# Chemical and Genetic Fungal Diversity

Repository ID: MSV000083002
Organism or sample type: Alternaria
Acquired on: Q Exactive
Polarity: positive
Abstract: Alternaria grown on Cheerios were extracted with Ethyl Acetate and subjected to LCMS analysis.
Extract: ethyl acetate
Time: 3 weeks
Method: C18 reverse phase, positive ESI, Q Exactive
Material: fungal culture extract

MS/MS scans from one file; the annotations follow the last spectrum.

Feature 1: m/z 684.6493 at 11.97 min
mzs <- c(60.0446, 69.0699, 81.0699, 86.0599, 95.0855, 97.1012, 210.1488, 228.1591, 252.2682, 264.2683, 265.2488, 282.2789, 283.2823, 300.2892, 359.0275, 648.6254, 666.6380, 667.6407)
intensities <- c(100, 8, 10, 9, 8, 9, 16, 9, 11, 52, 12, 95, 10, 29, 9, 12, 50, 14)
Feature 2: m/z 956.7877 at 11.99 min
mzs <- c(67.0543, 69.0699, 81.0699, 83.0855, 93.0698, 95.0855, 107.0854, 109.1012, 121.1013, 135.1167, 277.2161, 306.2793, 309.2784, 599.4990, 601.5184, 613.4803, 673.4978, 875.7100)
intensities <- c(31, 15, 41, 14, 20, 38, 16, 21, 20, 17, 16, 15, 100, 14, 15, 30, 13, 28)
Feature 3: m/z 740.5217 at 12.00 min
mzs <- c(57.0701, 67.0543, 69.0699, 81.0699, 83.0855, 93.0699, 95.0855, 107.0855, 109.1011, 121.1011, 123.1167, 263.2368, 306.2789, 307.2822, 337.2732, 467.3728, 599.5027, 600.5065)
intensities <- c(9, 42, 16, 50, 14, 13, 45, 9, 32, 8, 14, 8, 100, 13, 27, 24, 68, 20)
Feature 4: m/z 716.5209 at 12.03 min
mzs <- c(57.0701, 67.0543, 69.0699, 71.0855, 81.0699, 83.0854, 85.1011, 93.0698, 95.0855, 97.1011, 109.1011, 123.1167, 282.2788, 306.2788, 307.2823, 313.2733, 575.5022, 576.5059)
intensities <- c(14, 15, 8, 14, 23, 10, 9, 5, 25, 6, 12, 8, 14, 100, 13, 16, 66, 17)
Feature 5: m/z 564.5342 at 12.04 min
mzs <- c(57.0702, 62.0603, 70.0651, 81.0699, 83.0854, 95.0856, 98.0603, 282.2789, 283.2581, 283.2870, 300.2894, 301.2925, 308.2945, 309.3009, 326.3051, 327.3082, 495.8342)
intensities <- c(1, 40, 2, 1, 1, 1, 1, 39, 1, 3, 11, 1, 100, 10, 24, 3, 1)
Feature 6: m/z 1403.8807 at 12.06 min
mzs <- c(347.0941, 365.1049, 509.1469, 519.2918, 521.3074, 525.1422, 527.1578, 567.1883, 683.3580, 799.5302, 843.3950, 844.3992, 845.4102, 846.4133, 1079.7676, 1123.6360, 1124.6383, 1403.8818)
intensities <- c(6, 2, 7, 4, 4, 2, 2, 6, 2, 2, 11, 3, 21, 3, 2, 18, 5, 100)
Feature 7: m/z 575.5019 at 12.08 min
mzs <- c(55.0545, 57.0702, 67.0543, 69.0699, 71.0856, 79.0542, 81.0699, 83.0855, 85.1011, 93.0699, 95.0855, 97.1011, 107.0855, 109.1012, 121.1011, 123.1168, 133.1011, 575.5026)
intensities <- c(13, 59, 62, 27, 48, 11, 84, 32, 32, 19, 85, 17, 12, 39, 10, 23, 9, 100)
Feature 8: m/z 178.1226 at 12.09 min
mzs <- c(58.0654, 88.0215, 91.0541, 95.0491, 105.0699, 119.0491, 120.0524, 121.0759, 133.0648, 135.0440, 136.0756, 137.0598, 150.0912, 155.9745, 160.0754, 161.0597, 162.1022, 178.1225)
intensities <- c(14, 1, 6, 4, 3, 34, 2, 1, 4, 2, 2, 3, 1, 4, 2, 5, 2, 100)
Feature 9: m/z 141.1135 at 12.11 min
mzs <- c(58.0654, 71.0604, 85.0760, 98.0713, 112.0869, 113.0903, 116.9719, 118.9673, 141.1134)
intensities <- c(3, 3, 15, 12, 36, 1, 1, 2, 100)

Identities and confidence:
1 (684.6493): C42H86NO5+; most likely C42H85NO5 as [M+H]+. No structure assigned.
2 (956.7877): Ion formula C57H107NNaO8+; adduct and structure open. Another ion of the same compound would help confirm this.
3 (740.5217): Assigned ions: 599.5027 C39H67O4+, 306.2789 C20H36NO+, 109.1011 C8H13+, 95.0855 C7H11+, 81.0699 C6H9+, 67.0543 C5H7+. [M+H]+ of PE 36:4, C41H74NO8P (rule-based lipid annotation).
4 (716.5209): Lipid: PE 34:2 (C39H74NO8P, [M+H]+). Only the total of carbons and double bonds is known.
5 (564.5342): Main product ions: 326.3051 C20H40NO2+, 308.2945 C20H38NO+, 300.2894 C18H38NO2+, 282.2789 C18H36NO+, 62.0603 C2H8NO+. C36H70NO3+; most likely C36H69NO3 as [M+H]+. No structure assigned.
Possible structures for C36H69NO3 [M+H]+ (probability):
  N-hexadecanoyl-N-(2-hydroxyethyl)octadec-9-enamide, CCCCCCCCC=CCCCCCCCC(=O)N(CCO)C(=O)CCCCCCCCCCCCCCC, p=19%
  CCCCCCCCC=CCCCCCCCC(=O)NCCOC(=O)CCCCCCCCCCCCCCC (in silico), p=10%
  CCCCCCCCC=CCCCCCCCC(=O)OCCNC(=O)CCCCCCCCCCCCCCC (in silico), p=7%
  something else, p=64%
6 (1403.8807): Unassigned.
7 (575.5019): Main product ions: 95.0855 C7H11+, 81.0699 C6H9+. Ion formula C37H67O4+; adduct and structure open. Possibly an in-source product of 4.
8 (178.1226): Ion formula C11H16NO+; adduct and structure open.
Possible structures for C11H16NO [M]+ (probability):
  (3-formylphenyl)methyl-trimethylazanium, C[N+](C)(C)Cc1cccc(C=O)c1, p=19%
  (2-formylphenyl)methyl-trimethylazanium, C[N+](C)(C)Cc1ccccc1C=O, p=19%
  trimethyl(phenacyl)azanium, C[N+](C)(C)CC(=O)c1ccccc1, p=16%
  (4-formylphenyl)methyl-trimethylazanium, C[N+](C)(C)Cc1ccc(C=O)cc1, p=4%
  something else, p=42%
9 (141.1135): Methenamine, C6H12N4, [M+H]+, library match (level 2). SMILES C1N2CN3CN1CN(C2)C3
